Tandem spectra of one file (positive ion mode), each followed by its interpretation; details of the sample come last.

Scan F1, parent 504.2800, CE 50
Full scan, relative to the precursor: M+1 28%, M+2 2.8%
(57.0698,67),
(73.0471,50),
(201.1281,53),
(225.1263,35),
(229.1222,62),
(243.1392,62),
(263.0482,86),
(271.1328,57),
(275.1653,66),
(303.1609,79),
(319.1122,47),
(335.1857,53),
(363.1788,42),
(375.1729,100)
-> Not annotated. It comes off at 43 s.

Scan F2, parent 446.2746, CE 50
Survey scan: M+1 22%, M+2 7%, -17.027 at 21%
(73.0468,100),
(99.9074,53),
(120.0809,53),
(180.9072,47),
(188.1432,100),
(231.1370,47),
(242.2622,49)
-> Unassigned. It comes off at 43 s.

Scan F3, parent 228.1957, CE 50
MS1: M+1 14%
(55.0542,65) "C4H7+ (loss of C9H19NO2)",
(67.0542,64) "C5H7+ (loss of C8H19NO2)",
(69.0700,28) "C5H9+ (loss of C8H17NO2)",
(72.0808,30) "C4H10N+ (loss of C9H16O2)",
(81.0699,50) "C6H9+ (loss of C7H17NO2)",
(83.0856,39) "C6H11+ (loss of C7H15NO2)",
(84.0808,27) "C5H10N+ (loss of C8H16O2)",
(85.0402,20),
(93.0699,21) "C7H9+ (loss of C6H17NO2)",
(95.0855,100) "C7H11+ (loss of C6H15NO2)",
(99.0913,20),
(109.1013,48) "C8H13+ (loss of C5H13NO2)",
(127.0866,35),
(211.1442,48)
-> C13H26NO2+; most likely C13H25NO2 as [M+H]+. No structure assigned. (p = 0.90). It comes off at 43 s.
Possible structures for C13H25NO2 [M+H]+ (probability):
13-aminotridec-8-enoic acid, NCCCCC=CCCCCCCC(=O)O (0.29)
2-aminotridec-12-enoic acid, C=CCCCCCCCCCC(N)C(=O)O (0.04)
12-oxotridecanamide, CC(=O)CCCCCCCCCCC(N)=O (0.03)
something else (0.64)

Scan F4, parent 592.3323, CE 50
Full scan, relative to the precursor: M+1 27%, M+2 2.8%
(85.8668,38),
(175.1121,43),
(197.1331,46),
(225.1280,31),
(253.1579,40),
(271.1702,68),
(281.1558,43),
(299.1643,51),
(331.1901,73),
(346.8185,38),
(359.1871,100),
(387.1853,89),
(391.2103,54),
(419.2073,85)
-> Unassigned. It comes off at 43 s.

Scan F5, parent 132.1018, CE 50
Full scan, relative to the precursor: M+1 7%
(41.0385,4) "C3H5+ (loss of C3H9NO2)",
(44.0494,14) "C2H6N+ (loss of C4H8O2)",
(56.0494,6),
(57.0334,24),
(58.0286,9),
(68.0494,4),
(69.0699,6) "C5H9+ (loss of CH5NO2)",
(84.0443,4),
(86.0600,6),
(86.0963,100) "C5H12N+ (loss of CH2O2)"
-> Level 3: C6H13NO2 | [M+H]+ | Leucine or isomer | CC(C)CC(N)C(=O)O. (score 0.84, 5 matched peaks). It comes off at 44 s.

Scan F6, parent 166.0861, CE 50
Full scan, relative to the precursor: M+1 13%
(103.0543,16) "C8H7+ (loss of CH5NO2)",
(120.0807,100) "C8H10N+ (loss of CH2O2)"
-> Phenylalanine, C9H11NO2, [M+H]+, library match (level 2). SMILES NC(Cc1ccccc1)C(=O)O Stereochemistry is not determined. It comes off at 44 s.

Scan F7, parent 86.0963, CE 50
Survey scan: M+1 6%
(41.0385,8) "C3H5+ (loss of C2H7N)",
(42.0338,1) "C2H4N+ (loss of C3H8)",
(43.0542,8) "C3H7+ (loss of C2H5N)",
(44.0494,28) "C2H6N+ (loss of C3H6)",
(57.0572,1),
(69.0698,11) "C5H9+ (loss of NH3)",
(86.0964,100) "precursor"
-> Ion formula C5H12N+; adduct and structure open. May be an in-source fragment. (p = 1.00). It comes off at 44 s.

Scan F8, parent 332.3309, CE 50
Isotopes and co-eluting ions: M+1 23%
(58.0651,41) "C3H8N+",
(91.0541,100) "C7H7+",
(240.2684,25) "C16H34N+ (loss of C7H8)",
(332.3310,38) "precursor"
-> Benzyl-dimethyl-tetradecylammonium, CCCCCCCCCCCCCC[N+](C)(C)Cc1ccccc1 or a close isomer (C23H42N, [M]+). (p = 0.97). It comes off at 44 s.
Possible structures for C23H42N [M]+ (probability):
Benzyl-dimethyl-tetradecylammonium, CCCCCCCCCCCCCC[N+](C)(C)Cc1ccccc1 (0.97)
something else (0.03)

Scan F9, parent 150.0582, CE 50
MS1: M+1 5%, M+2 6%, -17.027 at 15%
(56.0494,100) "C3H6N+ (loss of C2H6O2S)",
(61.0105,63) "C2H5S+ (loss of C3H7NO2)",
(74.0238,7) "C2H4NO2+ (loss of C3H8S)",
(87.0265,12) "C4H7S+ (loss of CH5NO2)",
(102.0548,8) "C4H8NO2+ (loss of CH4S)",
(104.0527,33) "C4H10NS+ (loss of CH2O2)",
(133.0319,12) "C5H9O2S+ (loss of NH3)"
-> [M+H]+, C5H11NO2S, CSCCC(N)C(=O)O, Methionine [level 2] A positional isomer or stereoisomer could give the same spectrum. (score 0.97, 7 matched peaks). It comes off at 44 s.

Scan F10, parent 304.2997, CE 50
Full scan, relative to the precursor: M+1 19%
(58.0650,38) "C3H8N+",
(91.0541,100) "C7H7+",
(212.2373,20) "C14H30N+ (loss of C7H8)",
(248.1393,16),
(304.2996,32) "precursor"
-> Ion formula C21H38N+; adduct and structure open. (p = 1.00). It comes off at 45 s.

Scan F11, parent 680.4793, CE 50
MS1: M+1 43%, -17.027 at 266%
(245.7814,35),
(245.8184,40),
(327.0779,53) "C18H16O4P+",
(453.6674,45),
(495.2664,100) "C30H40O4P+ (loss of C12H27N)"
-> Ion formula C42H67NO4P+; adduct and structure open. This ion alone may not settle the call. (p = 0.96). It comes off at 45 s.

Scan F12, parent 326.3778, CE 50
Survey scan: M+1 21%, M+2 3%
(55.0542,1) "C4H7+",
(57.0698,13) "C4H9+",
(58.0650,9) "C3H8N+",
(71.0853,2) "C5H11+",
(85.1012,1) "C6H13+",
(184.2067,2) "C12H26N+ (loss of C10H22)",
(186.2216,19) "C12H28N+ (loss of C10H20)",
(326.3780,100) "precursor"
-> Ion formula C22H48N+; adduct and structure open. (p = 1.00). It comes off at 46 s.

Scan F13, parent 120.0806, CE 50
(56.0494,16) "C3H6N+ (loss of C5H4)",
(57.0333,2),
(74.0599,15),
(77.0384,3) "C6H5+ (loss of C2H5N)",
(91.0542,5) "C7H7+ (loss of CH3N)",
(93.0698,9) "C7H9+ (loss of HCN)",
(102.0548,4),
(103.0541,48) "C8H7+ (loss of NH3)",
(120.0807,100) "precursor"
-> Ion formula C8H10N+; adduct and structure open. May be an in-source fragment. (p = 1.00). It comes off at 46 s.

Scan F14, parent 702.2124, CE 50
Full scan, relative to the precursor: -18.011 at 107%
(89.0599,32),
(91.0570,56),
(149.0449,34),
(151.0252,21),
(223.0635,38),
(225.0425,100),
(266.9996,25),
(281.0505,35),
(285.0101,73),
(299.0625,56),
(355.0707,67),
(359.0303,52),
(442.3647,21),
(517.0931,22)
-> No annotation. It comes off at 47 s.

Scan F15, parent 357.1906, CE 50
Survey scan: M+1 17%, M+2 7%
(69.0335,15) "C4H5O+",
(93.0701,11) "C7H9+",
(107.0854,22) "C8H11+",
(121.1011,40) "C9H13+",
(135.0801,23) "C9H11O+",
(149.0959,17) "C10H13O+",
(149.1322,24) "C11H17+",
(159.1167,20) "C12H15+ (loss of C6H14O7)",
(163.1118,15) "C11H15O+ (loss of C7H14O6)",
(177.1273,100) "C12H17O+ (loss of C6H12O6)",
(191.1073,11) "C12H15O2+ (loss of C6H14O5)",
(205.1222,92) "C13H17O2+ (loss of C5H12O5)",
(237.1490,12) "C14H21O3+ (loss of C4H8O4)",
(265.1436,17) "C15H21O4+ (loss of C3H8O3)"
-> C18H29O7+; most likely C18H28O7 as [M+H]+. No structure assigned. (p = 0.94). It comes off at 47 s.

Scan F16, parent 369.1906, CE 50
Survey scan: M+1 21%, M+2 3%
(55.0541,15) "C4H7+",
(69.0335,17) "C4H5O+",
(69.0698,12) "C5H9+",
(79.0544,13) "C6H7+",
(91.0543,14) "C7H7+",
(105.0702,22) "C8H9+",
(107.0854,12) "C8H11+",
(119.0855,34) "C9H11+",
(129.0693,13) "C10H9+",
(147.1172,33) "C11H15+",
(157.1020,13) "C12H13+",
(161.0955,12) "C11H13O+",
(175.1116,58) "C12H15O+ (loss of C7H14O6)",
(203.1063,100) "C13H15O2+ (loss of C6H14O5)"
-> C19H29O7+; most likely C19H28O7 as [M+H]+. No structure assigned. (p = 0.91). It comes off at 47 s.

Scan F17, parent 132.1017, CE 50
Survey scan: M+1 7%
(41.0386,5) "C3H5+ (loss of C3H9NO2)",
(44.0494,14) "C2H6N+ (loss of C4H8O2)",
(56.0492,6),
(57.0334,20),
(58.0286,6),
(68.0495,5),
(69.0698,8) "C5H9+ (loss of CH5NO2)",
(84.0443,5),
(86.0600,6),
(86.0963,100) "C5H12N+ (loss of CH2O2)"
-> Tentative: Leucine (C6H13NO2, [M+H]+), CC(C)CC(N)C(=O)O, or a close isomer. Could also be Norleucine (CCCCC(N)C(=O)O). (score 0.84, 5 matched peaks). It comes off at 48 s.

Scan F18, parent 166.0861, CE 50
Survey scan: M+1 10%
(103.0541,16) "C8H7+ (loss of CH5NO2)",
(120.0807,100) "C8H10N+ (loss of CH2O2)"
-> Phenylalanine, C9H11NO2, [M+H]+, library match (level 2). SMILES NC(Cc1ccccc1)C(=O)O No standard was run, so an isomer is possible. It comes off at 48 s.

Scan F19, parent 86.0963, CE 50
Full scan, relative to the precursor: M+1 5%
(41.0385,9) "C3H5+ (loss of C2H7N)",
(42.0337,2) "C2H4N+ (loss of C3H8)",
(43.0542,8) "C3H7+ (loss of C2H5N)",
(44.0494,30) "C2H6N+ (loss of C3H6)",
(57.0573,2),
(69.0698,11) "C5H9+ (loss of NH3)",
(86.0963,100) "precursor"
-> Ion formula C5H12N+; adduct and structure open. May be an in-source fragment. (p = 1.00). It comes off at 48 s.

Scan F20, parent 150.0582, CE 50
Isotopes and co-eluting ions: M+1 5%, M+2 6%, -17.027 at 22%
(56.0494,100) "C3H6N+ (loss of C2H6O2S)",
(61.0105,65) "C2H5S+ (loss of C3H7NO2)",
(74.0238,7) "C2H4NO2+ (loss of C3H8S)",
(87.0262,8) "C4H7S+ (loss of CH5NO2)",
(91.9414,4),
(102.0547,9) "C4H8NO2+ (loss of CH4S)",
(104.0527,33) "C4H10NS+ (loss of CH2O2)",
(133.0315,25) "C5H9O2S+ (loss of NH3)"
-> Level 2: Methionine | C5H11NO2S | [M+H]+ | CSCCC(N)C(=O)O. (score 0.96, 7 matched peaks). It comes off at 48 s.

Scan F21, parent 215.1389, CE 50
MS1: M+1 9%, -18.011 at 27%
(70.0650,100) "C4H8N+ (loss of C6H11NO3)",
(137.0710,6) "C7H9N2O+ (loss of C3H10O2)"
-> Ion formula C10H19N2O3+; adduct and structure open. (p = 1.00). It comes off at 49 s.

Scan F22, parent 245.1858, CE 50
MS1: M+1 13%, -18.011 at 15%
(70.0650,23) "C4H8N+ (loss of C8H17NO3)",
(86.0963,100) "C5H12N+ (loss of C7H13NO3)",
(98.0598,5) "C5H8NO+ (loss of C7H17NO2)",
(120.0806,19) "C8H10N+ (loss of C4H15NO3)",
(154.0734,7)
-> C12H25N2O3+; most likely C12H24N2O3 as [M+H]+. No structure assigned. Likely class: Carboxylic acids and derivatives. (p = 0.99). It comes off at 52 s.
Possible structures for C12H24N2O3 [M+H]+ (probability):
Isoleucylisoleucine, CCC(C)C(N)C(=O)NC(C(=O)O)C(C)CC (0.08)
H-Leu-Ile-OH, CCC(C)C(NC(=O)C(N)CC(C)C)C(=O)O (0.06)
Leucylleucine, CC(C)CC(N)C(=O)NC(CC(C)C)C(=O)O (0.05)
H-Ile-Leu-OH, CCC(C)C(N)C(=O)NC(CC(C)C)C(=O)O (0.04)
something else (0.77)

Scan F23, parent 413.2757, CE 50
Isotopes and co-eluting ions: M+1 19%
(70.0650,100) "C4H8N+",
(72.0807,39) "C4H10N+",
(169.1335,31) "C9H17N2O+",
(171.1494,6) "C9H19N2O+",
(197.1285,14) "C10H17N2O2+"
-> C20H37N4O5+; most likely C20H36N4O5 as [M+H]+. No structure assigned. (p = 1.00). It comes off at 52 s.
Possible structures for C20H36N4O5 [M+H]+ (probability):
CC(C)C(NC(=O)C(NC(=O)C(NC(=O)C1CCCN1)C(C)C)C(C)C)C(=O)O (in silico) (0.20)
something else (0.80)

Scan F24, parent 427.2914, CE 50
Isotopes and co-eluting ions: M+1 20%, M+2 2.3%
(70.0650,100) "C4H8N+",
(72.0807,23) "C4H10N+",
(86.0964,18) "C5H12N+",
(215.1388,26) "C10H19N2O3+"
-> C21H39N4O5+; most likely C21H38N4O5 as [M+H]+. No structure assigned. Likely class: Polypeptides. (p = 0.98). It comes off at 52 s.
Possible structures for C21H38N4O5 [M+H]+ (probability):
CC(C)CC(NC(=O)C(N)C(C)C)C(=O)N1CCCC1C(=O)NC(C(=O)O)C(C)C (0.15)
CCC(C)C(NC(=O)C(N)C(C)C)C(=O)N1CCCC1C(=O)NC(C(=O)O)C(C)C (in silico) (0.07)
something else (0.78)

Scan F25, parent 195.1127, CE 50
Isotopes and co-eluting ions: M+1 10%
(70.0650,100) "C4H8N+ (loss of C6H7NO2)",
(98.0599,60) "C5H8NO+ (loss of C5H7NO)",
(195.1127,53) "precursor"
-> Ion formula C10H15N2O2+; adduct and structure open. (p = 1.00). It comes off at 52 s.

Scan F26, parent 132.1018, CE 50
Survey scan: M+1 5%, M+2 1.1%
(44.0494,13) "C2H6N+ (loss of C4H8O2)",
(56.0495,4),
(57.0334,12),
(69.0698,5) "C5H9+ (loss of CH5NO2)",
(86.0598,4),
(86.0963,100) "C5H12N+ (loss of CH2O2)"
-> [M+H]+ of C6H13NO2. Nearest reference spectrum Leucine, O=C(O)C(N)CC(C)C; the fit is partial, so an isomer is as likely. The spectrum does not separate it from Norleucine (CCCCC(N)C(=O)O). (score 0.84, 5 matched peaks). It comes off at 53 s.

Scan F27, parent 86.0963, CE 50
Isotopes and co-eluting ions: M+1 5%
(41.0385,11) "C3H5+ (loss of C2H7N)",
(42.0337,1) "C2H4N+ (loss of C3H8)",
(43.0542,7) "C3H7+ (loss of C2H5N)",
(44.0494,35) "C2H6N+ (loss of C3H6)",
(57.0573,3),
(69.0698,12) "C5H9+ (loss of NH3)",
(86.0963,100) "precursor"
-> Ion formula C5H12N+; adduct and structure open. May be an in-source fragment. (p = 1.00). It comes off at 53 s.

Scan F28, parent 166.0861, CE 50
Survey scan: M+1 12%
(70.0650,8),
(103.0541,17) "C8H7+ (loss of CH5NO2)",
(120.0807,100) "C8H10N+ (loss of CH2O2)"
-> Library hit: Phenylalanine; C9H11NO2; [M+H]+; NC(Cc1ccccc1)C(=O)O. It comes off at 53 s.

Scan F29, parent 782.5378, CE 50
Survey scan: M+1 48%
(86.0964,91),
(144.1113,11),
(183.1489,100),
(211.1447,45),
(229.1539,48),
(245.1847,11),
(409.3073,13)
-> Unassigned. It comes off at 53 s.

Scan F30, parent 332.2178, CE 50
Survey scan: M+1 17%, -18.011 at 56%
(56.0495,8) "C3H6N+",
(58.0651,39) "C3H8N+",
(60.0443,20) "C2H6NO+",
(69.0699,8) "C5H9+",
(72.0809,9) "C4H10N+",
(74.0599,22) "C3H8NO+",
(86.0964,100) "C5H12N+",
(91.0542,89) "C7H7+",
(101.0710,9) "C4H9N2O+",
(128.1073,7) "C7H14NO+",
(146.0601,13) "C9H8NO+ (loss of C6H22N2O4)",
(173.1282,46) "C8H17N2O2+ (loss of C7H13NO3)",
(187.1438,41) "C9H19N2O2+ (loss of C6H11NO3)",
(240.2688,22)
-> C15H30N3O5+; most likely C15H29N3O5 as [M+H]+. No structure assigned. Likely class: Carboxylic acids and derivatives. (p = 0.99). It comes off at 53 s.

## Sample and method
Organism: Escherichia coli
MS platform: Thermo Orbitrap Exploris 240
Strain: clinical isolate
Material: culture supernatant
Time: 2 h
Dose: 4x MIC
Dataset: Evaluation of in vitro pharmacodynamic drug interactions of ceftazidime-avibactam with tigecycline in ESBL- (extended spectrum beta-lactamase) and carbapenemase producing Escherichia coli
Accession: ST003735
